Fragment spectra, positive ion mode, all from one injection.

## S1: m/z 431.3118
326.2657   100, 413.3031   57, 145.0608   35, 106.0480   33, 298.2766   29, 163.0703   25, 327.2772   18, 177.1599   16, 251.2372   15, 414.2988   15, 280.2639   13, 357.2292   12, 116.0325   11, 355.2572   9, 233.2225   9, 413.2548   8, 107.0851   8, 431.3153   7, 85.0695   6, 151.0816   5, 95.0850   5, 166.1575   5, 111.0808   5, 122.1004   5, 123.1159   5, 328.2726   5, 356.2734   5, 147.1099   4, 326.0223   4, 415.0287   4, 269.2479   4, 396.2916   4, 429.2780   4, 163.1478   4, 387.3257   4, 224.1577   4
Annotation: Likely formula C22H42N2O6 ([M+H]+, ion C22H43N2O6+). Observed at 353 s.
Peaks:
  95.0850 C7H11+
  107.0851 C8H11+
  111.0808 C7H11O+
  116.0325 C4H6NO3+
  123.1159 C9H15+
  145.0608 C5H9N2O3+
  163.0703 C5H11N2O4+
  163.1478 C12H19+
  166.1575 C11H20N+
  177.1599 C8H21N2O2+
  233.2225 C12H29N2O2+
  251.2372 C17H31O+
  269.2479 C17H33O2+
  280.2639 C18H34NO+
  326.2657 C19H36NO3+
  355.2572 C19H35N2O4+ loss of C3H8O2
Chance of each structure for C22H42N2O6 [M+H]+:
  N-3-hydroxy-13-methyl-hexadecanoyl glycyl-serine, CC(C)CCCCCCCCCCCC(O)CC(=O)NCC(=O)NC(CO)C(=O)O (46%)
  CCCCCCCCCCCCCCC(O)CC(=O)NCC(=O)NC(CO)C(=O)O (in silico) (4%)
  other (50%)

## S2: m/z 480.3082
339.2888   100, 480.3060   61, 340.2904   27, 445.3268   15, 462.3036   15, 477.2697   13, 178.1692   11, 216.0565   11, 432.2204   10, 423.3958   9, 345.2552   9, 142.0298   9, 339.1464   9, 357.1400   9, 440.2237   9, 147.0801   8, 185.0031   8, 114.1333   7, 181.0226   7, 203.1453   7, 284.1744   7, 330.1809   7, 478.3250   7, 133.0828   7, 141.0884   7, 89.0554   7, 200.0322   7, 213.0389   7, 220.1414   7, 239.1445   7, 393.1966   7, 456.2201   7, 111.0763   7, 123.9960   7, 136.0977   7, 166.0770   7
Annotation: Fragments are those of a lysophosphatidylethanolamine. Mass fits LPE 18:1, C23H46NO7P, as [M+H]+. Double-bond position and branching are not determined. Observed at 355 s.
Peaks:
  147.0801 C10H11O+
  339.2888 C21H39O3+
  345.2552 C19H38O3P+
  480.3060 C23H47NO7P+ (precursor)

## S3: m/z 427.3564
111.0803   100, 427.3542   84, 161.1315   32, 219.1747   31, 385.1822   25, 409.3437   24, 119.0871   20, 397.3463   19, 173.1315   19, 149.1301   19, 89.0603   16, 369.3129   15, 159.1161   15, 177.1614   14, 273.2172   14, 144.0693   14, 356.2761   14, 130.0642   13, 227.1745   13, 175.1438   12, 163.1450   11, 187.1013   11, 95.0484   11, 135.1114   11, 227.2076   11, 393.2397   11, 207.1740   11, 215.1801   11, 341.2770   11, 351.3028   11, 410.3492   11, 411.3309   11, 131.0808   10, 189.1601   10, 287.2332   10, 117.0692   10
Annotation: Composition C29H47O2+; not identified further. Observed at 360 s.
Peaks:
  95.0484 C6H7O+
  111.0803 C7H11O+
  117.0692 C9H9+
  159.1161 C12H15+
  161.1315 C12H17+
  173.1315 C13H17+
  207.1740 C14H23O+
  219.1747 C15H23O+
  351.3028 C26H39+ loss of C3H8O2
  369.3129 C26H41O+ loss of C3H6O
  397.3463 C28H45O+ loss of CH2O
  409.3437 C29H45O+ loss of H2O
  427.3542 C29H47O2+ (precursor)
Chance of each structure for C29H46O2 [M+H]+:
  (3beta,23E)-3-Hydroxy-27-norcycloart-23-en-25-one, CC(=O)C=CCC(C)C1CCC2(C)C3CCC4C(C)(C)C(O)CCC45CC35CCC12C (5%)
  C=C(C)C1CCC2(C)C1CCC1(C)C2CCC2C3(C)CCC(O)C(=C)C3C(O)CC21C (4%)
  CC(=O)OC1CCC23CC24CCC2(C)C(C(C)CC=C(C)C)CCC2(C)C4CCC3C1 (4%)
  other (87%)

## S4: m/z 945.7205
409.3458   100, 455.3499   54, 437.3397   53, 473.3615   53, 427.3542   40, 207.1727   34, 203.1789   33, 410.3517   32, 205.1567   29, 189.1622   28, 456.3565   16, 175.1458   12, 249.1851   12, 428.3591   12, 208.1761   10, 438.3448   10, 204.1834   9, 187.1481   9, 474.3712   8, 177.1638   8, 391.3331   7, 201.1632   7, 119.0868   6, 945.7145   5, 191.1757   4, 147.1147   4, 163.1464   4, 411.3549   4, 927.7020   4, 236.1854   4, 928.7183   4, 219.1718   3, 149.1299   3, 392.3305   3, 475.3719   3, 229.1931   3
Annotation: Composition C60H97O8+; not identified further. Class: Prenol lipids. Observed at 363 s.
Peaks:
  163.1464 C12H19+
  177.1638 C13H21+
  187.1481 C14H19+
  189.1622 C14H21+
  201.1632 C15H21+
  203.1789 C15H23+
  205.1567 C14H21O+
  207.1727 C14H23O+
  249.1851 C16H25O2+
  391.3331 C29H43+
  409.3458 C29H45O+
  427.3542 C29H47O2+
  437.3397 C30H45O2+
  455.3499 C30H47O3+
  456.3565 C30H48O3+•
  473.3615 C30H49O4+
  927.7020 C60H95O7+ loss of H2O
  945.7145 C60H97O8+ (precursor)

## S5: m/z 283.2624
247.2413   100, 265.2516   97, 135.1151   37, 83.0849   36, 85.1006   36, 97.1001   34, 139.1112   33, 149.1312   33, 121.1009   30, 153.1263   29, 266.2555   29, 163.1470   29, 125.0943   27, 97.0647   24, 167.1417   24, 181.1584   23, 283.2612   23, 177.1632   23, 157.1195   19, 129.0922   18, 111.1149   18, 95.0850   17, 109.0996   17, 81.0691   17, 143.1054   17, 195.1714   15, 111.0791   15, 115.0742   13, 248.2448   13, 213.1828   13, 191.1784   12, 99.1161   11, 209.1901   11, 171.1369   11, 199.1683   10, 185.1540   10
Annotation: Composition C18H35O2+; not identified further. Observed at 384 s.
Peaks:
  81.0691 C6H9+
  83.0849 C6H11+
  85.1006 C6H13+
  95.0850 C7H11+
  97.0647 C6H9O+
  97.1001 C7H13+
  99.1161 C7H15+
  109.0996 C8H13+
  111.0791 C7H11O+
  115.0742 C6H11O2+
  121.1009 C9H13+
  125.0943 C8H13O+
  135.1151 C10H15+
  139.1112 C9H15O+
  143.1054 C8H15O2+
  149.1312 C11H17+
  153.1263 C10H17O+
  167.1417 C11H19O+
  171.1369 C10H19O2+
  181.1584 C12H21O+
  199.1683 C12H23O2+ loss of C6H12
  209.1901 C14H25O+ loss of C4H10O
  213.1828 C13H25O2+ loss of C5H10
  247.2413 C18H31+ loss of 2 H2O
  265.2516 C18H33O+ loss of H2O
  283.2612 C18H35O2+ (precursor)

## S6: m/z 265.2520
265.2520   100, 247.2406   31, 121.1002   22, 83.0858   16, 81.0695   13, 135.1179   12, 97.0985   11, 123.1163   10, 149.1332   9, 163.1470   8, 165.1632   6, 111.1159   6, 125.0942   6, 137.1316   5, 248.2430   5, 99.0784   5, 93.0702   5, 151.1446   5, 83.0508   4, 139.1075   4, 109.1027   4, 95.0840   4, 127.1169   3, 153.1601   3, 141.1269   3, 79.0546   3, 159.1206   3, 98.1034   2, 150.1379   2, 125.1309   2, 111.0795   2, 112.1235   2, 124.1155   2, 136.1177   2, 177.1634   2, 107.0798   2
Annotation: Composition C18H33O+; not identified further. Observed at 385 s.
Peaks:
  79.0546 C6H7+
  81.0695 C6H9+
  83.0858 C6H11+
  93.0702 C7H9+
  95.0840 C7H11+
  111.0795 C7H11O+
  111.1159 C8H15+
  121.1002 C9H13+
  123.1163 C9H15+
  125.1309 C9H17+
  137.1316 C10H17+
  141.1269 C9H17O+
  163.1470 C12H19+
  165.1632 C12H21+
  177.1634 C13H21+ loss of C5H12O
  247.2406 C18H31+ loss of H2O
  265.2520 C18H33O+ (precursor)

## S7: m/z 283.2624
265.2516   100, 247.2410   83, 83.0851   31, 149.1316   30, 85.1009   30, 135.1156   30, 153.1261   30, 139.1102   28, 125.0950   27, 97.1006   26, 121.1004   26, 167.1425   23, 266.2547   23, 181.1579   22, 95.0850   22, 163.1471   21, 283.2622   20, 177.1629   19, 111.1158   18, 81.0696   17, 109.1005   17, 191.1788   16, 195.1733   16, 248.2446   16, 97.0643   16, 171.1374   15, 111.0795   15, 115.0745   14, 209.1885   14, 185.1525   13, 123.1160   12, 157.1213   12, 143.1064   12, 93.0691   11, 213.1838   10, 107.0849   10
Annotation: Composition C18H35O2+; not identified further. Observed at 385 s.
Peaks:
  81.0696 C6H9+
  83.0851 C6H11+
  85.1009 C6H13+
  93.0691 C7H9+
  95.0850 C7H11+
  97.0643 C6H9O+
  97.1006 C7H13+
  107.0849 C8H11+
  109.1005 C8H13+
  111.0795 C7H11O+
  111.1158 C8H15+
  115.0745 C6H11O2+
  121.1004 C9H13+
  123.1160 C9H15+
  125.0950 C8H13O+
  135.1156 C10H15+
  139.1102 C9H15O+
  143.1064 C8H15O2+
  149.1316 C11H17+
  153.1261 C10H17O+
  157.1213 C9H17O2+
  167.1425 C11H19O+
  171.1374 C10H19O2+
  181.1579 C12H21O+
  185.1525 C11H21O2+ loss of C7H14
  195.1733 C13H23O+ loss of C5H12O
  209.1885 C14H25O+ loss of C4H10O
  213.1838 C13H25O2+ loss of C5H10
  247.2410 C18H31+ loss of 2 H2O
  265.2516 C18H33O+ loss of H2O
  283.2622 C18H35O2+ (precursor)

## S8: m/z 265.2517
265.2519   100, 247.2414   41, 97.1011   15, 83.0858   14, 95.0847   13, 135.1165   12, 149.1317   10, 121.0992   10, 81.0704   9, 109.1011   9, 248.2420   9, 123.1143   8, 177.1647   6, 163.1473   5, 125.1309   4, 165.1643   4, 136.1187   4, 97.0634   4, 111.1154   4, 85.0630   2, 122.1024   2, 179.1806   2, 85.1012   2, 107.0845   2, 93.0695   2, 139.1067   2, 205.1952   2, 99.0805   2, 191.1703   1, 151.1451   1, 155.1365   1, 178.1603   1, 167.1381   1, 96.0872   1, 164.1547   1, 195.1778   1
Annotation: Composition C18H33O+; not identified further. Class: Fatty Acyls. Observed at 385 s.
Peaks:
  81.0704 C6H9+
  83.0858 C6H11+
  85.1012 C6H13+
  95.0847 C7H11+
  97.0634 C6H9O+
  97.1011 C7H13+
  107.0845 C8H11+
  109.1011 C8H13+
  111.1154 C8H15+
  125.1309 C9H17+
  135.1165 C10H15+
  149.1317 C11H17+
  163.1473 C12H19+
  247.2414 C18H31+ loss of H2O
  265.2519 C18H33O+ (precursor)

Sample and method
Source: Homo sapiens
MS platform: maXis
Study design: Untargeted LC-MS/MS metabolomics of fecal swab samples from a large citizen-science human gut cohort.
Clinical group: unhealthy (not otherwise specified)
Material: feces
Extract: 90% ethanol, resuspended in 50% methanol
Data set: AmericanGut3K dataset
